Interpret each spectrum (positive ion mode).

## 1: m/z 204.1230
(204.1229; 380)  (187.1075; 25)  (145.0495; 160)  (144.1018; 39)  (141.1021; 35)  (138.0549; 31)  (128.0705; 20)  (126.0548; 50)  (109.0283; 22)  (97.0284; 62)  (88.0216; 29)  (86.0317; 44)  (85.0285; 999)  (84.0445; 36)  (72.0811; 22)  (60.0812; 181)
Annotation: Level 2: Acetylcarnitine | C9H18NO4 | [M]+ | CC(=O)OC(CC(=O)O)C[N+](C)(C)C. tR 0.4 min.
Peaks: 60.0812 C3H10N+ protonated trimethylamine | 85.0285 C4H5O2+ acylcarnitine marker | 144.1018 C7H14NO2+ (C2H4O2 lost) | 145.0495 C6H9O4+ (C3H9N lost) | 204.1229 C9H18NO4+ (precursor)

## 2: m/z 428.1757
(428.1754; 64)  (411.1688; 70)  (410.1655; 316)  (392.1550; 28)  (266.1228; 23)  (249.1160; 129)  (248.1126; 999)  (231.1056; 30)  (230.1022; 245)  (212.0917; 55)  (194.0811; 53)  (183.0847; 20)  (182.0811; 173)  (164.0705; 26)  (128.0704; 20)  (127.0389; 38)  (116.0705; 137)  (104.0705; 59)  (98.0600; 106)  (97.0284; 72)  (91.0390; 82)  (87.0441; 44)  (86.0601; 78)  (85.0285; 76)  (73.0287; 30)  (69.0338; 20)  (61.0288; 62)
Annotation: C16H30NO12+; most likely C16H29NO12 as [M+H]+. No structure assigned. Confidence 0.94. tR 0.3 min.
Peaks: 61.0288 C2H5O2+ | 85.0285 C4H5O2+ | 86.0601 C4H8NO+ | 87.0441 C4H7O2+ | 91.0390 C3H7O3+ | 97.0284 C5H5O2+ | 98.0600 C5H8NO+ | 104.0705 C4H10NO2+ | 116.0705 C5H10NO2+ | 182.0811 C9H12NO3+ | 194.0811 C10H12NO3+ | 212.0917 C10H14NO4+ | 230.1022 C10H16NO5+ | 248.1126 C10H18NO6+ | 410.1655 C16H28NO11+ (H2O lost) | 428.1754 C16H30NO12+ (precursor)
Structure candidates for C16H29NO12 [M+H]+, most likely first: O=C(O)CCCNCC1(O)OCC(O)C(OC2OC(CO)C(O)C(O)C2O)C1O (in silico) 0.06 | O=C(O)CCCNCC1(O)OC(CO)C(OC2OC(CO)C(O)C(O)C2O)C1O (in silico) 0.04 | something else 0.90

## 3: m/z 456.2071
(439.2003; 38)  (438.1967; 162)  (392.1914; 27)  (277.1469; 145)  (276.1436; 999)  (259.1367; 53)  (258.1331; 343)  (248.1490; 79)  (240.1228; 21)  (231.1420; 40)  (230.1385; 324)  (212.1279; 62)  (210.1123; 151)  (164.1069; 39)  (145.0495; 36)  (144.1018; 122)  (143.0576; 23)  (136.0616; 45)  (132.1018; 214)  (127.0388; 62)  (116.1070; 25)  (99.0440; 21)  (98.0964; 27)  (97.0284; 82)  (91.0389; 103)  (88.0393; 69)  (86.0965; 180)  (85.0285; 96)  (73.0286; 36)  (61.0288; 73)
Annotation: C18H34NO12+; most likely C18H33NO12 as [M+H]+. No structure assigned. Confidence 0.98. tR 0.4 min.
Peaks: 61.0288 C2H5O2+ | 85.0285 C4H5O2+ | 86.0965 C5H12N+ | 88.0393 C3H6NO2+ | 91.0389 C3H7O3+ | 97.0284 C5H5O2+ | 127.0388 C6H7O3+ | 132.1018 C6H14NO2+ | 144.1018 C7H14NO2+ | 210.1123 C11H16NO3+ | 212.1279 C11H18NO3+ | 230.1385 C11H20NO4+ | 248.1490 C11H22NO5+ | 258.1331 C12H20NO5+ | 276.1436 C12H22NO6+ | 438.1967 C18H32NO11+ (H2O lost)
Structure candidates for C18H33NO12 [M+H]+, most likely first: CC(C)CC(NCC1(O)OCC(O)C(OC2OC(CO)C(O)C(O)C2O)C1O)C(=O)O 0.23 | CC(C)CC(NCC1(O)OC(CO)C(OC2OC(CO)C(O)C(O)C2O)C1O)C(=O)O 0.13 | something else 0.64

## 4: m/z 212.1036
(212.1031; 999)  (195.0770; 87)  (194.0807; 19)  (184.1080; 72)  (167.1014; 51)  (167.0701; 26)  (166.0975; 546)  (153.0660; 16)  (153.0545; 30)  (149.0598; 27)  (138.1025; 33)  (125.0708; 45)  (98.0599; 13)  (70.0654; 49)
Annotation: Composition C9H14N3O3+; not identified further. Class: Carboxylic acids and derivatives. Confidence 1.00. tR 0.4 min.
Peaks: 70.0654 C4H8N+ | 125.0708 C6H9N2O+ (C3H5NO2 lost) | 138.1025 C7H12N3+ (C2H2O3 lost) | 153.0545 C8H9O3+ (CH5N3 lost) | 166.0975 C8H12N3O+ (CH2O2 lost) | 184.1080 C8H14N3O2+ (CO lost) | 195.0770 C9H11N2O3+ (NH3 lost) | 212.1031 C9H14N3O3+ (precursor)

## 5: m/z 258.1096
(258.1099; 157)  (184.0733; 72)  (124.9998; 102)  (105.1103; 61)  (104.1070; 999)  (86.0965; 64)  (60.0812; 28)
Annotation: Glycero-3-phosphocholine, C8H21NO6P, [M]+, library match (level 2). SMILES C[N+](C)(C)CCOP(=O)(O)OCC(O)CO Isomers are not excluded. tR 0.3 min.
Peaks: 60.0812 C3H10N+ | 86.0965 C5H12N+ | 104.1070 C5H14NO+ | 124.9998 C2H6O4P+ | 184.0733 C5H15NO4P+ (C3H6O2 lost) | 258.1099 C8H21NO6P+ (precursor)

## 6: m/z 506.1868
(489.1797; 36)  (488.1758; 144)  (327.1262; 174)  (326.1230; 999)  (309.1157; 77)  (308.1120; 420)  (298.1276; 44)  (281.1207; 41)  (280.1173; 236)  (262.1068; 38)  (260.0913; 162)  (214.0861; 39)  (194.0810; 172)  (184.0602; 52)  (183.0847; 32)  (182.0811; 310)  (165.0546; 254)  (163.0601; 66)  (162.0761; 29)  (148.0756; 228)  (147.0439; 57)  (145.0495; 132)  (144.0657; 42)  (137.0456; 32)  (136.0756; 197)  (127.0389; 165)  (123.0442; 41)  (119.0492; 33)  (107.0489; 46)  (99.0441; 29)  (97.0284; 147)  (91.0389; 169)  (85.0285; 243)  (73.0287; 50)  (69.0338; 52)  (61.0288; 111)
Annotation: C21H32NO13+; most likely C21H31NO13 as [M+H]+. No structure assigned. Confidence 0.96. tR 0.4 min.
Peaks: 61.0288 C2H5O2+ | 69.0338 C4H5O+ | 73.0287 C3H5O2+ | 85.0285 C4H5O2+ | 91.0389 C3H7O3+ | 97.0284 C5H5O2+ | 107.0489 C7H7O+ | 123.0442 C7H7O2+ | 127.0389 C6H7O3+ | 136.0756 C8H10NO+ | 144.0657 C6H10NO3+ | 145.0495 C6H9O4+ | 147.0439 C9H7O2+ | 148.0756 C9H10NO+ | 163.0601 C6H11O5+ | 165.0546 C9H9O3+ | 182.0811 C9H12NO3+ | 184.0602 C8H10NO4+ | 194.0810 C10H12NO3+ | 260.0913 C14H14NO4+ | 280.1173 C14H18NO5+ | 298.1276 C14H20NO6+ | 308.1120 C15H18NO6+ | 326.1230 C15H20NO7+ | 488.1758 C21H30NO12+ (H2O lost)

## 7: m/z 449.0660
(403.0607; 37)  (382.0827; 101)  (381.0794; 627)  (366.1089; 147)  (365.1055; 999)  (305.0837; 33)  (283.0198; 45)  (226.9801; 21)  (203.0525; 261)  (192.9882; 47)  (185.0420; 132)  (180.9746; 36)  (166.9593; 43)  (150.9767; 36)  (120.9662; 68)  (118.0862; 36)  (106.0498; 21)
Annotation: Unassigned. tR 0.3 min.

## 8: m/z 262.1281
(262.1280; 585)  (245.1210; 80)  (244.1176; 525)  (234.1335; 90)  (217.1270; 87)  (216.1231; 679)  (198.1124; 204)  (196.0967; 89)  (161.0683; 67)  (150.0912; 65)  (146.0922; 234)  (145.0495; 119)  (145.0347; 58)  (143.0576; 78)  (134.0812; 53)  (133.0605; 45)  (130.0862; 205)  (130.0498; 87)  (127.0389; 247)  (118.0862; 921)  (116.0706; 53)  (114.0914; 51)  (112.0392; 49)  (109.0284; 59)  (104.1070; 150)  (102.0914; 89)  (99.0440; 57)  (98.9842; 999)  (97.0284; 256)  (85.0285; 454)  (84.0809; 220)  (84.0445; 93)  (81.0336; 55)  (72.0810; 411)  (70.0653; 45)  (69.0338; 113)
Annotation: [M+H]+ of CAR 4:1;O2, C11H19NO6 (rule-based lipid annotation). tR 0.3 min.
Peaks: 69.0338 C4H5O+ | 70.0653 C4H8N+ | 72.0810 C4H10N+ | 81.0336 C5H5O+ | 84.0445 C4H6NO+ | 84.0809 C5H10N+ | 85.0285 C4H5O2+ | 97.0284 C5H5O2+ | 99.0440 C5H7O2+ | 102.0914 C5H12NO+ | 104.1070 C5H14NO+ | 109.0284 C6H5O2+ | 112.0392 C5H6NO2+ | 114.0914 C6H12NO+ | 116.0706 C5H10NO2+ | 118.0862 C5H12NO2+ | 127.0389 C6H7O3+ | 130.0498 C5H8NO3+ | 130.0862 C6H12NO2+ | 134.0812 C5H12NO3+ | 145.0495 C6H9O4+ | 150.0912 C9H12NO+ | 196.0967 C10H14NO3+ (CH6O3 lost) | 198.1124 C10H16NO3+ (CH2O2 + H2O lost) | 216.1231 C10H18NO4+ (CH2O2 lost) | 234.1335 C10H20NO5+ (CO lost) | 244.1176 C11H18NO5+ (H2O lost) | 262.1280 C11H20NO6+ (precursor)

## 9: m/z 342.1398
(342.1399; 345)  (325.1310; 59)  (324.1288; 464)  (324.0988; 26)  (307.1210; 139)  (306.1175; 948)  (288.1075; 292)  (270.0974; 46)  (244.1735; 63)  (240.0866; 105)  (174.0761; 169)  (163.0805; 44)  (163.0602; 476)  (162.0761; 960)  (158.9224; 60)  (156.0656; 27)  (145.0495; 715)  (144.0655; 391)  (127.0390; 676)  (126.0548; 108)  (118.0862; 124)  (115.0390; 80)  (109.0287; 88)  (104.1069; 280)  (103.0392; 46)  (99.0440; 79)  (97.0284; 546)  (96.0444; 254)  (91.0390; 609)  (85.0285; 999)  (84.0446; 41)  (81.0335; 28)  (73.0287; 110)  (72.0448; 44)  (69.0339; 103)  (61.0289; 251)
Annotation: Composition C12H24NO10+; not identified further. Confidence 1.00. tR 0.2 min.
Peaks: 61.0289 C2H5O2+ | 69.0339 C4H5O+ | 72.0448 C3H6NO+ | 73.0287 C3H5O2+ | 84.0446 C4H6NO+ | 85.0285 C4H5O2+ | 91.0390 C3H7O3+ | 96.0444 C5H6NO+ | 97.0284 C5H5O2+ | 99.0440 C5H7O2+ | 103.0392 C4H7O3+ | 104.1069 C5H14NO+ | 109.0287 C6H5O2+ | 115.0390 C5H7O3+ | 118.0862 C5H12NO2+ | 126.0548 C6H8NO2+ | 127.0390 C6H7O3+ | 144.0655 C6H10NO3+ | 145.0495 C6H9O4+ | 162.0761 C6H12NO4+ | 163.0602 C6H11O5+ | 174.0761 C7H12NO4+ | 240.0866 C11H14NO5+ | 270.0974 C12H16NO6+ (H8O4 lost) | 288.1075 C12H18NO7+ (3 H2O lost) | 306.1175 C12H20NO8+ (2 H2O lost) | 324.1288 C12H22NO9+ (H2O lost) | 342.1399 C12H24NO10+ (precursor)

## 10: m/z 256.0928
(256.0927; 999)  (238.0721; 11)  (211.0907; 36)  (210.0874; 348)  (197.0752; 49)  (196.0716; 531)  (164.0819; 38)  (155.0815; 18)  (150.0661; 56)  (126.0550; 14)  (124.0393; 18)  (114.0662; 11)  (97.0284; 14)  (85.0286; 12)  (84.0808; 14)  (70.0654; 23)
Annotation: C10H14N3O5+; most likely C10H13N3O5 as [M+H]+. No structure assigned. Confidence 0.97. tR 0.4 min.
Peaks: 70.0654 C4H8N+ | 150.0661 C7H8N3O+ | 164.0819 C8H10N3O+ (C2H4O4 lost) | 196.0716 C8H10N3O3+ (C2H4O2 lost) | 210.0874 C9H12N3O3+ (CH2O2 lost) | 256.0927 C10H14N3O5+ (precursor)

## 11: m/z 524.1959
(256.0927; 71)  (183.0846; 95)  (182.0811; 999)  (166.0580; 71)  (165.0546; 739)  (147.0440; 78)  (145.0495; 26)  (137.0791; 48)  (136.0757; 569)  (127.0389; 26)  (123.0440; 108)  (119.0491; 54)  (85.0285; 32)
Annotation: Unknown. tR 0.4 min.

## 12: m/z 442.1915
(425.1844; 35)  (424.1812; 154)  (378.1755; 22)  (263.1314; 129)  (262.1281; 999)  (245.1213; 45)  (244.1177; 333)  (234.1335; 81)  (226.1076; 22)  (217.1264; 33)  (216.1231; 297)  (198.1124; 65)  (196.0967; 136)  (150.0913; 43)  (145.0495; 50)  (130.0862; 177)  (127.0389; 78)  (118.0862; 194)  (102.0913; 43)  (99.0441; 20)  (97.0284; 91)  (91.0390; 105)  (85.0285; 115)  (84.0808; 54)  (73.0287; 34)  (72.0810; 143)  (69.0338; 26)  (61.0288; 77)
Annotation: Composition C17H32NO12+; not identified further. Confidence 1.00. tR 0.3 min.
Peaks: 61.0288 C2H5O2+ | 72.0810 C4H10N+ | 84.0808 C5H10N+ | 85.0285 C4H5O2+ | 91.0390 C3H7O3+ | 97.0284 C5H5O2+ | 102.0913 C5H12NO+ | 118.0862 C5H12NO2+ | 127.0389 C6H7O3+ | 130.0862 C6H12NO2+ | 145.0495 C6H9O4+ | 150.0913 C9H12NO+ | 196.0967 C10H14NO3+ | 198.1124 C10H16NO3+ | 216.1231 C10H18NO4+ | 234.1335 C10H20NO5+ | 244.1177 C11H18NO5+ | 262.1281 C11H20NO6+ | 424.1812 C17H30NO11+ (H2O lost)

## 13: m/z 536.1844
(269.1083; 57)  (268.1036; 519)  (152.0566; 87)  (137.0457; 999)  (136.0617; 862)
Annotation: Not annotated. tR 0.4 min.

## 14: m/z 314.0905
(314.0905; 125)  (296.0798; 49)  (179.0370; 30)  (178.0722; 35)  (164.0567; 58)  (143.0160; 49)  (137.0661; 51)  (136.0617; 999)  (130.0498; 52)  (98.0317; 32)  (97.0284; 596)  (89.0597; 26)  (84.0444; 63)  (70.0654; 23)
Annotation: Formula C11H15N5O4S, ion [M+H]+. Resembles 5'-Deoxy-5'-(methylsulfinyl)adenosine (CS(=O)CC1OC(n2cnc3c(N)ncnc32)C(O)C1O) but not peak for peak; possibly an isomer. tR 0.4 min.
Peaks: 70.0654 C4H8N+ | 97.0284 C5H5O2+ | 136.0617 C5H6N5+ | 143.0160 C6H7O2S+ | 164.0567 C6H6N5O+ | 178.0722 C7H8N5O+ | 314.0905 C11H16N5O4S+ (precursor)

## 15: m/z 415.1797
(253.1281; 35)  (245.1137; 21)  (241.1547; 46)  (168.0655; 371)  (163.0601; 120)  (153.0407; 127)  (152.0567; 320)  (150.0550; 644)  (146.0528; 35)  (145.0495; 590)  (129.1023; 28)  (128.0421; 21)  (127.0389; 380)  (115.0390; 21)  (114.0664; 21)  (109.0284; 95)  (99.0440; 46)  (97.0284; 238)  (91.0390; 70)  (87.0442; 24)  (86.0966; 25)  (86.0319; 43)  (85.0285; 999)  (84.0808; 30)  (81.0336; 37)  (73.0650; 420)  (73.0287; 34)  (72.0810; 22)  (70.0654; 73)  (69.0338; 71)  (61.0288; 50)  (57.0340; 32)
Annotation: C16H31O12+; most likely C16H30O12 as [M+H]+. No structure assigned. Confidence 0.99. tR 0.5 min.
Peaks: 61.0288 C2H5O2+ | 69.0338 C4H5O+ | 73.0650 C4H9O+ | 85.0285 C4H5O2+ | 91.0390 C3H7O3+ | 97.0284 C5H5O2+ | 99.0440 C5H7O2+ | 109.0284 C6H5O2+ | 127.0389 C6H7O3+ | 145.0495 C6H9O4+ | 163.0601 C6H11O5+
Structure candidates for C16H30O12 [M+H]+, most likely first: OCCCCOC1OC(COC2OC(CO)C(O)C(O)C2O)C(O)C(O)C1O 0.10 | OCC1OC(OCCCCOC2OC(CO)C(O)C(O)C2O)C(O)C(O)C1O 0.06 | something else 0.84

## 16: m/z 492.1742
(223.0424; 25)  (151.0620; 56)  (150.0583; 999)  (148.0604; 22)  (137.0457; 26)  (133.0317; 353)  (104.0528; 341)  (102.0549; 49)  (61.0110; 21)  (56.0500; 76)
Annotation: Unknown. tR 0.4 min.

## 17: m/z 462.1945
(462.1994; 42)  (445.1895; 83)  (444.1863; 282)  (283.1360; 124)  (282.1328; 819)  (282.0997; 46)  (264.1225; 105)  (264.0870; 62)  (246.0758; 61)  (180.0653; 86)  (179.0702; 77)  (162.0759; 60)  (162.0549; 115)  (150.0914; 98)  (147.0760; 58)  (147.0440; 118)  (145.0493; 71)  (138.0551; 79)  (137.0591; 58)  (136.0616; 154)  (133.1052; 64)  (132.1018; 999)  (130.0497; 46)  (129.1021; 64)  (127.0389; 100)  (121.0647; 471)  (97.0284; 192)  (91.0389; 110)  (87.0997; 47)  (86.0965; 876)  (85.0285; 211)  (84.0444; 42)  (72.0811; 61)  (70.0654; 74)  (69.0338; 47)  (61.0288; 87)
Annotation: C20H32NO11+; most likely C20H31NO11 as [M+H]+. No structure assigned. Confidence 0.94. tR 0.4 min.
Peaks: 61.0288 C2H5O2+ | 69.0338 C4H5O+ | 70.0654 C4H8N+ | 72.0811 C4H10N+ | 84.0444 C4H6NO+ | 85.0285 C4H5O2+ | 86.0965 C5H12N+ | 91.0389 C3H7O3+ | 97.0284 C5H5O2+ | 121.0647 C8H9O+ | 127.0389 C6H7O3+ | 130.0497 C5H8NO3+ | 132.1018 C6H14NO2+ | 137.0591 C8H9O2+ | 138.0551 C7H8NO2+ | 145.0493 C6H9O4+ | 147.0440 C9H7O2+ | 150.0914 C9H12NO+ | 162.0549 C9H8NO2+ | 162.0759 C6H12NO4+ | 179.0702 C10H11O3+ | 180.0653 C9H10NO3+ | 246.0758 C13H12NO4+ | 264.1225 C14H18NO4+ | 282.1328 C14H20NO5+ | 444.1863 C20H30NO10+ (H2O lost) | 462.1994 C20H32NO11+ (precursor)
Structure candidates for C20H31NO11 [M+H]+, most likely first: OCC1OC(OC2C(O)COC(O)(CNCCc3ccc(O)cc3)C2O)C(O)C(O)C1O (in silico) 0.11 | OCC1OC(OC2C(CO)OC(O)(CNCCc3ccc(O)cc3)C2O)C(O)C(O)C1O (in silico) 0.03 | something else 0.86

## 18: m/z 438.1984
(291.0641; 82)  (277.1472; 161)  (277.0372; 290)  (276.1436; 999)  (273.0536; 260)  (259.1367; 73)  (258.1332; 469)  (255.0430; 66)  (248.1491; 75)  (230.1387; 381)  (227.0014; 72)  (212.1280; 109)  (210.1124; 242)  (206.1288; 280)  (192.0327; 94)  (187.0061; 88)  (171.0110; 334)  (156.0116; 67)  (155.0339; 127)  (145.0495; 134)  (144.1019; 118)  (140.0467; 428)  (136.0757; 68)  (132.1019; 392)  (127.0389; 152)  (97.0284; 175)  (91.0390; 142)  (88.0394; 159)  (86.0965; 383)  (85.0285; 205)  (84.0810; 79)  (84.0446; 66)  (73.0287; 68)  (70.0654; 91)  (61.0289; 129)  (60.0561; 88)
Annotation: Composition C18H32NO11+; not identified further. Confidence 0.92. tR 0.4 min.
Peaks: 61.0289 C2H5O2+ | 70.0654 C4H8N+ | 73.0287 C3H5O2+ | 84.0446 C4H6NO+ | 84.0810 C5H10N+ | 85.0285 C4H5O2+ | 86.0965 C5H12N+ | 88.0394 C3H6NO2+ | 91.0390 C3H7O3+ | 97.0284 C5H5O2+ | 127.0389 C6H7O3+ | 132.1019 C6H14NO2+ | 136.0757 C8H10NO+ | 140.0467 C7H8O3+• | 144.1019 C7H14NO2+ | 145.0495 C6H9O4+ | 155.0339 C7H7O4+ | 210.1124 C11H16NO3+ | 212.1280 C11H18NO3+ | 230.1387 C11H20NO4+ | 248.1491 C11H22NO5+ | 258.1332 C12H20NO5+ | 276.1436 C12H22NO6+
Structure candidates for C18H33NO12 [M+H-H2O]+, most likely first: CC(C)CC(NCC1(O)OC(CO)C(OC2OC(CO)C(O)C(O)C2O)C1O)C(=O)O 0.09 | CC(C)CC(NCC1(O)OCC(O)C(OC2OC(CO)C(O)C(O)C2O)C1O)C(=O)O 0.04 | something else 0.87

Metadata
Species: Mus musculus
Acquired on: Q Exactive
Study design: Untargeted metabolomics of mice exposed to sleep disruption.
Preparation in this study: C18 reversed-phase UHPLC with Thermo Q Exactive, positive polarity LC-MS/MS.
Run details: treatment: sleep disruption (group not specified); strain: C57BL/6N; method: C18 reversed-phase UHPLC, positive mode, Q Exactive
Title: ONR MouseStudy
Accession: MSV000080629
